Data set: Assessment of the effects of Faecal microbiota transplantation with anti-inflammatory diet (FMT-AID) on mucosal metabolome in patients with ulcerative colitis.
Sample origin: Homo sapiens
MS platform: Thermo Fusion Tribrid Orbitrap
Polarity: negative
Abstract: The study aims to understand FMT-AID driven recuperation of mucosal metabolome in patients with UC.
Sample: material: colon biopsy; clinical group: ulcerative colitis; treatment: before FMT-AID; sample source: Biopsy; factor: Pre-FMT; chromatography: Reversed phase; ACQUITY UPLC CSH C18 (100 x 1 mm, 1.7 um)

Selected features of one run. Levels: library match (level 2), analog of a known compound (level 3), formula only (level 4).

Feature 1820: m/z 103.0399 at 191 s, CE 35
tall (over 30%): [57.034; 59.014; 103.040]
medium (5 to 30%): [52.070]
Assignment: Ion formula C4H7O3-; adduct and structure open. Estimated probability 0.92.
Fragment ions: 103.040 precursor | 59.014 C2H3O2- loss of C2H4O | 57.034 C3H5O- loss of CH2O2

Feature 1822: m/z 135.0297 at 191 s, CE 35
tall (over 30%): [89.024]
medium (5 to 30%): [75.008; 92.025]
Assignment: Ion formula C4H7O5-; adduct and structure open. Estimated probability 1.00.
Fragment ions: 89.024 C3H5O3- loss of CH2O2 | 75.008 C2H3O3- loss of C2H4O2

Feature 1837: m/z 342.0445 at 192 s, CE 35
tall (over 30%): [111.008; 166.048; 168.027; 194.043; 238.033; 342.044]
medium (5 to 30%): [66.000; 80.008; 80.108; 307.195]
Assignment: Ion C11H13NNaO10-, likely [M+Na-2H]- of C11H15NO10; structure open. Class: Carboxylic acids and derivatives. This ion alone may not settle the call. Estimated probability 0.93.
Fragment ions: 342.044 precursor | 238.033 C8H9NNaO6- | 194.043 C7H9NNaO4- | 168.027 C5H7NNaO4- | 166.048 C6H9NNaO3- | 111.008 C5H3O3-

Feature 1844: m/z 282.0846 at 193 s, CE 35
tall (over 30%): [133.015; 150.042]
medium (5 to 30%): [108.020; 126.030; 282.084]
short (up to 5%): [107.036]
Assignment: Level 2: Guanosine | C10H13N5O5 | [M-H]- | N=c1nc(O)c2ncn(C3OC(CO)C(O)C3O)c2[nH]1. Class: Nucleosides, nucleotides, and analogues / Purine nucleosides.
Fragment ions: 282.084 precursor | 150.042 C5H4N5O- (*n1cnc2c(O)nc(=N)[nH]c21) | 126.030 C4H4N3O2- | 108.020 C4H2N3O- | 107.036 C4H3N4-

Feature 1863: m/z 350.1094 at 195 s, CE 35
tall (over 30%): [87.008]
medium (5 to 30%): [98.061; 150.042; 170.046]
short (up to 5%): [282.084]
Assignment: Ion C13H20NO10-, likely [M-H]- of C13H21NO10; structure open. Class: Organooxygen compounds. Estimated probability 0.97.
Chance of each structure for C13H21NO10 [M-H]-: N-Acetyl-9-O-acetylneuraminic acid, CC(=O)NC1C(O)CC(O)(C(=O)O)OC1C(O)C(O)COC(C)=O 0.47 | 7-O-Acetyl-N-acetylneuraminic acid, CC(=O)NC1C(O)CC(O)(C(=O)O)OC1C(OC(C)=O)C(O)CO 0.10 | CC(=O)NC(C(O)CC(=O)C(=O)O)C(O)C(O)C(O)COC(C)=O 0.05 | CC(=O)NC1C(O)CC(O)(C(=O)O)OC1C(O)C(CO)OC(C)=O 0.04 | CC(=O)NC1C(OC(C)=O)CC(O)(C(=O)O)OC1C(O)C(O)CO 0.03 | not listed 0.31
Fragment ions: 170.046 C7H8NO4- | 98.061 C5H8NO- | 87.008 C3H3O3-

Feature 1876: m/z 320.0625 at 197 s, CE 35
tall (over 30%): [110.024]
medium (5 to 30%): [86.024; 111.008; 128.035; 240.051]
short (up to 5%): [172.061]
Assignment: Ion C11H14NO10-, likely [M-H]- of C11H15NO10; structure open. Class: Carboxylic acids and derivatives. Estimated probability 1.00.
Chance of each structure for C11H15NO10 [M-H]-: O=C(O)CCC(NC(=O)CC(O)(CC(=O)O)C(=O)O)C(=O)O 0.47 | O=C(O)CCC(NC(=O)C(O)(CC(=O)O)CC(=O)O)C(=O)O 0.30 | not listed 0.23
Fragment ions: 240.051 C10H10NO6- loss of CH4O4 | 128.035 C5H6NO3- | 111.008 C5H3O3- | 110.024 C5H4NO2- | 86.024 C3H4NO2-

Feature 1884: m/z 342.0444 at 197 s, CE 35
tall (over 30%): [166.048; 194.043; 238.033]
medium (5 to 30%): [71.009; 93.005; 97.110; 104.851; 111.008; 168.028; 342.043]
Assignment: Ion C11H13NNaO10-, likely [M+Na-2H]- of C11H15NO10; structure open. Class: Carboxylic acids and derivatives. This ion alone may not settle the call. Estimated probability 0.93.
Fragment ions: 342.043 precursor | 238.033 C8H9NNaO6- | 194.043 C7H9NNaO4- | 168.028 C5H7NNaO4- | 166.048 C6H9NNaO3- | 111.008 C5H3O3-

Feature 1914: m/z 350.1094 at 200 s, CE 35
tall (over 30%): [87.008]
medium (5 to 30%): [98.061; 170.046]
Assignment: Ion C13H20NO10-, likely [M-H]- of C13H21NO10; structure open. Class: Organooxygen compounds. Estimated probability 0.97.
Chance of each structure for C13H21NO10 [M-H]-: N-Acetyl-9-O-acetylneuraminic acid, CC(=O)NC1C(O)CC(O)(C(=O)O)OC1C(O)C(O)COC(C)=O 0.47 | 7-O-Acetyl-N-acetylneuraminic acid, CC(=O)NC1C(O)CC(O)(C(=O)O)OC1C(OC(C)=O)C(O)CO 0.10 | CC(=O)NC(C(O)CC(=O)C(=O)O)C(O)C(O)C(O)COC(C)=O 0.05 | CC(=O)NC1C(O)CC(O)(C(=O)O)OC1C(O)C(CO)OC(C)=O 0.04 | CC(=O)NC1C(OC(C)=O)CC(O)(C(=O)O)OC1C(O)C(O)CO 0.03 | not listed 0.31
Fragment ions: 170.046 C7H8NO4- | 98.061 C5H8NO- | 87.008 C3H3O3-

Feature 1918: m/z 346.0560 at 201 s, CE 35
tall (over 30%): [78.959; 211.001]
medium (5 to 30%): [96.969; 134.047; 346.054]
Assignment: Ion formula C10H13N5O7P-; adduct and structure open. Class: Purine nucleotides. Estimated probability 1.00.
Fragment ions: 346.054 precursor | 211.001 C5H8O7P- | 134.047 C5H4N5- | 96.969 H2O4P- | 78.959 O3P-

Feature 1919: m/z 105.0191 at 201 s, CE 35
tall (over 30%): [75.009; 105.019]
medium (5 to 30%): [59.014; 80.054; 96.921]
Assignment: Ion formula C3H5O4-; adduct and structure open. Estimated probability 0.92.
Fragment ions: 105.019 precursor | 75.009 C2H3O3- loss of CH2O | 59.014 C2H3O2- loss of CH2O2

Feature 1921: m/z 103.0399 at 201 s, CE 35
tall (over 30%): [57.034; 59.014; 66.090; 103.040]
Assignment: Ion formula C4H7O3-; adduct and structure open. Estimated probability 0.96.
Fragment ions: 103.040 precursor | 59.014 C2H3O2- loss of C2H4O | 57.034 C3H5O- loss of CH2O2

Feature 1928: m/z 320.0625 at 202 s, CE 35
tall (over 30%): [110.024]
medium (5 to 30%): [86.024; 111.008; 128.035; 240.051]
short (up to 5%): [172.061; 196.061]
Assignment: Ion C11H14NO10-, likely [M-H]- of C11H15NO10; structure open. Class: Carboxylic acids and derivatives. Estimated probability 1.00.
Chance of each structure for C11H15NO10 [M-H]-: O=C(O)CCC(NC(=O)CC(O)(CC(=O)O)C(=O)O)C(=O)O 0.47 | O=C(O)CCC(NC(=O)C(O)(CC(=O)O)CC(=O)O)C(=O)O 0.30 | not listed 0.23
Fragment ions: 240.051 C10H10NO6- loss of CH4O4 | 128.035 C5H6NO3- | 111.008 C5H3O3- | 110.024 C5H4NO2- | 86.024 C3H4NO2-

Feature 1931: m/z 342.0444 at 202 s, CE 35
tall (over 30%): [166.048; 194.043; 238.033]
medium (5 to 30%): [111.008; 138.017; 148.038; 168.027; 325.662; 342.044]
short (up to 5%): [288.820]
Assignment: Ion C11H13NNaO10-, likely [M+Na-2H]- of C11H15NO10; structure open. This ion alone may not settle the call. Estimated probability 0.93.
Fragment ions: 342.044 precursor | 238.033 C8H9NNaO6- | 194.043 C7H9NNaO4- | 168.027 C5H7NNaO4- | 166.048 C6H9NNaO3- | 148.038 C6H7NNaO2- | 138.017 C4H5NNaO3- | 111.008 C5H3O3-

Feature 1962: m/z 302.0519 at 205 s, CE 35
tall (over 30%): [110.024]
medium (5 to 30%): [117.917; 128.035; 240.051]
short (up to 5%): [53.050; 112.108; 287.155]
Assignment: Ion C11H12NO9-, likely [M-H]- of C11H13NO9; structure open. Estimated probability 0.96.
Chance of each structure for C11H13NO9 [M-H]-: O=C(O)CCC(C(=O)O)N1C(=O)CC(O)(CC(=O)O)C1=O 0.12 | O=C(O)C=C(CC(=O)NC(CCC(=O)O)C(=O)O)C(=O)O (in silico) 0.11 | not listed 0.77
Fragment ions: 240.051 C10H10NO6- loss of CH2O3 | 128.035 C5H6NO3- | 110.024 C5H4NO2-

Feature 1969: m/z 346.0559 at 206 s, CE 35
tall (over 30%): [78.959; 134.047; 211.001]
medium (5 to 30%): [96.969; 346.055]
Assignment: Ion formula C10H13N5O7P-; adduct and structure open. Class: Purine nucleotides. Estimated probability 1.00.
Fragment ions: 346.055 precursor | 211.001 C5H8O7P- | 134.047 C5H4N5- | 96.969 H2O4P- | 78.959 O3P-

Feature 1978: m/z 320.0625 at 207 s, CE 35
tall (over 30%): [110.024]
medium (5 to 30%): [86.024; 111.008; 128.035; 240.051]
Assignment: Ion C11H14NO10-, likely [M-H]- of C11H15NO10; structure open. Class: Carboxylic acids and derivatives. Estimated probability 1.00.
Chance of each structure for C11H15NO10 [M-H]-: O=C(O)CCC(NC(=O)CC(O)(CC(=O)O)C(=O)O)C(=O)O 0.47 | O=C(O)CCC(NC(=O)C(O)(CC(=O)O)CC(=O)O)C(=O)O 0.30 | not listed 0.23
Fragment ions: 240.051 C10H10NO6- loss of CH4O4 | 128.035 C5H6NO3- | 111.008 C5H3O3- | 110.024 C5H4NO2- | 86.024 C3H4NO2-

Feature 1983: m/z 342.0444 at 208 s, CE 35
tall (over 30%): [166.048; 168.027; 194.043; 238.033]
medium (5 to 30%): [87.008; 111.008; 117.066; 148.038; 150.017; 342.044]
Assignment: Ion C11H13NNaO10-, likely [M+Na-2H]- of C11H15NO10; structure open. Class: Carboxylic acids and derivatives. This ion alone may not settle the call. Estimated probability 0.93.
Fragment ions: 342.044 precursor | 238.033 C8H9NNaO6- | 194.043 C7H9NNaO4- | 168.027 C5H7NNaO4- | 166.048 C6H9NNaO3- | 150.017 C5H5NNaO3- | 148.038 C6H7NNaO2- | 111.008 C5H3O3- | 87.008 C3H3O3-

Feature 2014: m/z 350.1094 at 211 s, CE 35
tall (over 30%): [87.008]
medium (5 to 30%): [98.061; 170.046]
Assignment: Ion C13H20NO10-, likely [M-H]- of C13H21NO10; structure open. Class: Organooxygen compounds. Estimated probability 0.97.
Chance of each structure for C13H21NO10 [M-H]-: N-Acetyl-9-O-acetylneuraminic acid, CC(=O)NC1C(O)CC(O)(C(=O)O)OC1C(O)C(O)COC(C)=O 0.47 | 7-O-Acetyl-N-acetylneuraminic acid, CC(=O)NC1C(O)CC(O)(C(=O)O)OC1C(OC(C)=O)C(O)CO 0.10 | CC(=O)NC(C(O)CC(=O)C(=O)O)C(O)C(O)C(O)COC(C)=O 0.05 | CC(=O)NC1C(O)CC(O)(C(=O)O)OC1C(O)C(CO)OC(C)=O 0.04 | CC(=O)NC1C(OC(C)=O)CC(O)(C(=O)O)OC1C(O)C(O)CO 0.03 | not listed 0.31
Fragment ions: 170.046 C7H8NO4- | 98.061 C5H8NO- | 87.008 C3H3O3-

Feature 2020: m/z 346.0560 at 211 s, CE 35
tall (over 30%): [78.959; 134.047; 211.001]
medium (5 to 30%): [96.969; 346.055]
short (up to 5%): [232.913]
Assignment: Ion formula C10H13N5O7P-; adduct and structure open. Class: Purine nucleotides. Estimated probability 1.00.
Fragment ions: 346.055 precursor | 211.001 C5H8O7P- | 134.047 C5H4N5- | 96.969 H2O4P- | 78.959 O3P-

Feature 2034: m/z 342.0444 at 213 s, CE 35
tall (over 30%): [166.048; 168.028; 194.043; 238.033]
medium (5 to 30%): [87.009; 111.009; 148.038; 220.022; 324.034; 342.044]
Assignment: Ion C11H13NNaO10-, likely [M+Na-2H]- of C11H15NO10; structure open. Class: Carboxylic acids and derivatives. This ion alone may not settle the call. Estimated probability 0.93.
Fragment ions: 342.044 precursor | 324.034 C11H11NNaO9- loss of H2O | 238.033 C8H9NNaO6- | 220.022 C8H7NNaO5- | 194.043 C7H9NNaO4- | 168.028 C5H7NNaO4- | 166.048 C6H9NNaO3- | 148.038 C6H7NNaO2- | 111.009 C5H3O3- | 87.009 C3H3O3-

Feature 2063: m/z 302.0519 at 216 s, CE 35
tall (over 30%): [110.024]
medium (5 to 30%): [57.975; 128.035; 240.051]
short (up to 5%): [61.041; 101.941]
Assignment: Ion C11H12NO9-, likely [M-H]- of C11H13NO9; structure open. Class: Carboxylic acids and derivatives. Estimated probability 0.97.
Chance of each structure for C11H13NO9 [M-H]-: O=C(O)CCC(C(=O)O)N1C(=O)CC(O)(CC(=O)O)C1=O 0.12 | O=C(O)C=C(CC(=O)NC(CCC(=O)O)C(=O)O)C(=O)O (in silico) 0.11 | not listed 0.77
Fragment ions: 240.051 C10H10NO6- loss of CH2O3 | 128.035 C5H6NO3- | 110.024 C5H4NO2-

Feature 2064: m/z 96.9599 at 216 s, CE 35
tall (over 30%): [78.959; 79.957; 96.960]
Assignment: Ion formula HO4S-; adduct and structure open. May be an in-source fragment. Estimated probability 0.95.

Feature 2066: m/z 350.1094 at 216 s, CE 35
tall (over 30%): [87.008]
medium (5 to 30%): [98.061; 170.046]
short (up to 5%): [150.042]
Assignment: Ion C13H20NO10-, likely [M-H]- of C13H21NO10; structure open. Class: Organooxygen compounds. Estimated probability 0.97.
Chance of each structure for C13H21NO10 [M-H]-: N-Acetyl-9-O-acetylneuraminic acid, CC(=O)NC1C(O)CC(O)(C(=O)O)OC1C(O)C(O)COC(C)=O 0.47 | 7-O-Acetyl-N-acetylneuraminic acid, CC(=O)NC1C(O)CC(O)(C(=O)O)OC1C(OC(C)=O)C(O)CO 0.10 | CC(=O)NC(C(O)CC(=O)C(=O)O)C(O)C(O)C(O)COC(C)=O 0.05 | CC(=O)NC1C(O)CC(O)(C(=O)O)OC1C(O)C(CO)OC(C)=O 0.04 | CC(=O)NC1C(OC(C)=O)CC(O)(C(=O)O)OC1C(O)C(O)CO 0.03 | not listed 0.31
Fragment ions: 170.046 C7H8NO4- | 98.061 C5H8NO- | 87.008 C3H3O3-

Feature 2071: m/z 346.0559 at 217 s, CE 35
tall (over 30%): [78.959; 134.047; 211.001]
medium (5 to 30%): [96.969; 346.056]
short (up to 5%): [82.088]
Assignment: Ion formula C10H13N5O7P-; adduct and structure open. Class: Purine nucleotides. Estimated probability 1.00.
Fragment ions: 346.056 precursor | 211.001 C5H8O7P- | 134.047 C5H4N5- | 96.969 H2O4P- | 78.959 O3P-

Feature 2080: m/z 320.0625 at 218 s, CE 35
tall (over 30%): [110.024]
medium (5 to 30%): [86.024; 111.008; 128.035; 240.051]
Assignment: Ion C11H14NO10-, likely [M-H]- of C11H15NO10; structure open. Estimated probability 1.00.
Chance of each structure for C11H15NO10 [M-H]-: O=C(O)CCC(NC(=O)CC(O)(CC(=O)O)C(=O)O)C(=O)O 0.47 | O=C(O)CCC(NC(=O)C(O)(CC(=O)O)CC(=O)O)C(=O)O 0.30 | not listed 0.23
Fragment ions: 240.051 C10H10NO6- loss of CH4O4 | 128.035 C5H6NO3- | 111.008 C5H3O3- | 110.024 C5H4NO2- | 86.024 C3H4NO2-

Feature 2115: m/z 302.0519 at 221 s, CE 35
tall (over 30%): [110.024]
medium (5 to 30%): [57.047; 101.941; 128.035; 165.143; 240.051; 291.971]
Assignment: Ion C11H12NO9-, likely [M-H]- of C11H13NO9; structure open. Class: Carboxylic acids and derivatives. Estimated probability 0.96.
Chance of each structure for C11H13NO9 [M-H]-: O=C(O)CCC(C(=O)O)N1C(=O)CC(O)(CC(=O)O)C1=O 0.12 | O=C(O)C=C(CC(=O)NC(CCC(=O)O)C(=O)O)C(=O)O (in silico) 0.11 | not listed 0.77
Fragment ions: 240.051 C10H10NO6- loss of CH2O3 | 128.035 C5H6NO3- | 110.024 C5H4NO2-

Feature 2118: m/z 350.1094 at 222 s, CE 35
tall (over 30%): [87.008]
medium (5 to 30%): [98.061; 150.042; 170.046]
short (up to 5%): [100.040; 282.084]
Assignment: Ion C13H20NO10-, likely [M-H]- of C13H21NO10; structure open. Class: Organooxygen compounds. Estimated probability 0.97.
Chance of each structure for C13H21NO10 [M-H]-: N-Acetyl-9-O-acetylneuraminic acid, CC(=O)NC1C(O)CC(O)(C(=O)O)OC1C(O)C(O)COC(C)=O 0.47 | 7-O-Acetyl-N-acetylneuraminic acid, CC(=O)NC1C(O)CC(O)(C(=O)O)OC1C(OC(C)=O)C(O)CO 0.10 | CC(=O)NC(C(O)CC(=O)C(=O)O)C(O)C(O)C(O)COC(C)=O 0.05 | CC(=O)NC1C(O)CC(O)(C(=O)O)OC1C(O)C(CO)OC(C)=O 0.04 | CC(=O)NC1C(OC(C)=O)CC(O)(C(=O)O)OC1C(O)C(O)CO 0.03 | not listed 0.31
Fragment ions: 170.046 C7H8NO4- | 98.061 C5H8NO- | 87.008 C3H3O3-

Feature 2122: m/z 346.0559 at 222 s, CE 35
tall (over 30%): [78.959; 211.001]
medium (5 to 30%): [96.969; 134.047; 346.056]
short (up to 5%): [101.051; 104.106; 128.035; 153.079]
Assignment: Ion formula C10H13N5O7P-; adduct and structure open. Class: Purine nucleotides. Estimated probability 1.00.
Fragment ions: 346.056 precursor | 211.001 C5H8O7P- | 153.079 C6H9N4O- | 134.047 C5H4N5- | 96.969 H2O4P- | 78.959 O3P-

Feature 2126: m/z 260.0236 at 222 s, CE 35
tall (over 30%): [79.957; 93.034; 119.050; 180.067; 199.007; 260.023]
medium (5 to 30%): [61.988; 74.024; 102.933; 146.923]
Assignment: Ion formula C9H10NO6S-; adduct and structure open. Class: Carboxylic acids and derivatives. Estimated probability 1.00.
Fragment ions: 260.023 precursor | 199.007 C8H7O4S- loss of CH3NO2 | 180.067 C9H10NO3- loss of SO3 | 119.050 C8H7O- | 93.034 C6H5O- | 74.024 C2H4NO2-

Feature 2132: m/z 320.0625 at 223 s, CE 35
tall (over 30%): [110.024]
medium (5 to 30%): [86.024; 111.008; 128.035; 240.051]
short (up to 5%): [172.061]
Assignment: Ion C11H14NO10-, likely [M-H]- of C11H15NO10; structure open. Class: Carboxylic acids and derivatives. Estimated probability 1.00.
Chance of each structure for C11H15NO10 [M-H]-: O=C(O)CCC(NC(=O)CC(O)(CC(=O)O)C(=O)O)C(=O)O 0.47 | O=C(O)CCC(NC(=O)C(O)(CC(=O)O)CC(=O)O)C(=O)O 0.30 | not listed 0.23
Fragment ions: 240.051 C10H10NO6- loss of CH4O4 | 128.035 C5H6NO3- | 111.008 C5H3O3- | 110.024 C5H4NO2- | 86.024 C3H4NO2-

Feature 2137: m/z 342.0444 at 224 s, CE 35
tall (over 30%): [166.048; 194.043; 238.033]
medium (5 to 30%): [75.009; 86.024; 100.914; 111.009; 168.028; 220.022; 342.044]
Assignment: Ion C11H13NNaO10-, likely [M+Na-2H]- of C11H15NO10; structure open. Class: Carboxylic acids and derivatives. This ion alone may not settle the call. Estimated probability 0.93.
Fragment ions: 342.044 precursor | 238.033 C8H9NNaO6- | 220.022 C8H7NNaO5- | 194.043 C7H9NNaO4- | 168.028 C5H7NNaO4- | 166.048 C6H9NNaO3- | 111.009 C5H3O3- | 86.024 C3H4NO2- | 75.009 C2H3O3-

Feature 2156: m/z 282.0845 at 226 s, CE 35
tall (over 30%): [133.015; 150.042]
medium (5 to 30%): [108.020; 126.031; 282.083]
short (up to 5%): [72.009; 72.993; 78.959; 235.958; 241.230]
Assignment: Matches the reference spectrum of Guanosine. Formula C10H13N5O5, ion [M-H]-, structure N=c1nc(O)c2ncn(C3OC(CO)C(O)C3O)c2[nH]1.
Fragment ions: 282.083 precursor | 150.042 C5H4N5O- (*n1cnc2c(O)nc(=N)[nH]c21) | 126.031 C4H4N3O2- | 108.020 C4H2N3O-

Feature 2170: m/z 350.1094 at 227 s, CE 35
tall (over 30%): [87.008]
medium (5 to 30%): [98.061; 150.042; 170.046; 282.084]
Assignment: Ion C13H20NO10-, likely [M-H]- of C13H21NO10; structure open. Estimated probability 0.97.
Chance of each structure for C13H21NO10 [M-H]-: N-Acetyl-9-O-acetylneuraminic acid, CC(=O)NC1C(O)CC(O)(C(=O)O)OC1C(O)C(O)COC(C)=O 0.47 | 7-O-Acetyl-N-acetylneuraminic acid, CC(=O)NC1C(O)CC(O)(C(=O)O)OC1C(OC(C)=O)C(O)CO 0.10 | CC(=O)NC(C(O)CC(=O)C(=O)O)C(O)C(O)C(O)COC(C)=O 0.05 | CC(=O)NC1C(O)CC(O)(C(=O)O)OC1C(O)C(CO)OC(C)=O 0.04 | CC(=O)NC1C(OC(C)=O)CC(O)(C(=O)O)OC1C(O)C(O)CO 0.03 | not listed 0.31
Fragment ions: 170.046 C7H8NO4- | 98.061 C5H8NO- | 87.008 C3H3O3-

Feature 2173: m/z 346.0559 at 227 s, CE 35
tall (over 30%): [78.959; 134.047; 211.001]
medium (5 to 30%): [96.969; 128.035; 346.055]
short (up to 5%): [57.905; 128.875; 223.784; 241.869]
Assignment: Ion formula C10H13N5O7P-; adduct and structure open. Class: Purine nucleotides. Estimated probability 1.00.
Fragment ions: 346.055 precursor | 211.001 C5H8O7P- | 134.047 C5H4N5- | 128.035 C5H6NO3- | 96.969 H2O4P- | 78.959 O3P-

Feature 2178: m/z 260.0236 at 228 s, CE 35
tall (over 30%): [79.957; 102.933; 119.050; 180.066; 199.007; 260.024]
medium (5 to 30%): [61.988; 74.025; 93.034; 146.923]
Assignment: Ion formula C9H10NO6S-; adduct and structure open. Class: Carboxylic acids and derivatives. Estimated probability 1.00.
Fragment ions: 260.024 precursor | 199.007 C8H7O4S- loss of CH3NO2 | 180.066 C9H10NO3- loss of SO3 | 119.050 C8H7O- | 93.034 C6H5O- | 74.025 C2H4NO2-

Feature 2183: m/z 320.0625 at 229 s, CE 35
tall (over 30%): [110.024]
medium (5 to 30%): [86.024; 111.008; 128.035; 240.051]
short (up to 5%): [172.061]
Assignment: Ion C11H14NO10-, likely [M-H]- of C11H15NO10; structure open. Class: Carboxylic acids and derivatives. Estimated probability 1.00.
Chance of each structure for C11H15NO10 [M-H]-: O=C(O)CCC(NC(=O)CC(O)(CC(=O)O)C(=O)O)C(=O)O 0.47 | O=C(O)CCC(NC(=O)C(O)(CC(=O)O)CC(=O)O)C(=O)O 0.30 | not listed 0.23
Fragment ions: 240.051 C10H10NO6- loss of CH4O4 | 128.035 C5H6NO3- | 111.008 C5H3O3- | 110.024 C5H4NO2- | 86.024 C3H4NO2-

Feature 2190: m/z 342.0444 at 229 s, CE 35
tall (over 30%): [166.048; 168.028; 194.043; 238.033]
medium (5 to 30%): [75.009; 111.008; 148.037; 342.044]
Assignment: Ion C11H13NNaO10-, likely [M+Na-2H]- of C11H15NO10; structure open. This ion alone may not settle the call. Estimated probability 0.93.
Fragment ions: 342.044 precursor | 238.033 C8H9NNaO6- | 194.043 C7H9NNaO4- | 168.028 C5H7NNaO4- | 166.048 C6H9NNaO3- | 148.037 C6H7NNaO2- | 111.008 C5H3O3- | 75.009 C2H3O3-

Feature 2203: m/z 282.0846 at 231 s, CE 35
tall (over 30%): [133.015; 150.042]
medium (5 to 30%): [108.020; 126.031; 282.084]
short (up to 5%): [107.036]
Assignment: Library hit: Guanosine; C10H13N5O5; [M-H]-; N=c1nc(O)c2ncn(C3OC(CO)C(O)C3O)c2[nH]1. Class: Nucleosides, nucleotides, and analogues > Purine nucleosides.
Fragment ions: 282.084 precursor | 150.042 C5H4N5O- (*n1cnc2c(O)nc(=N)[nH]c21) | 126.031 C4H4N3O2- | 108.020 C4H2N3O- | 107.036 C4H3N4-
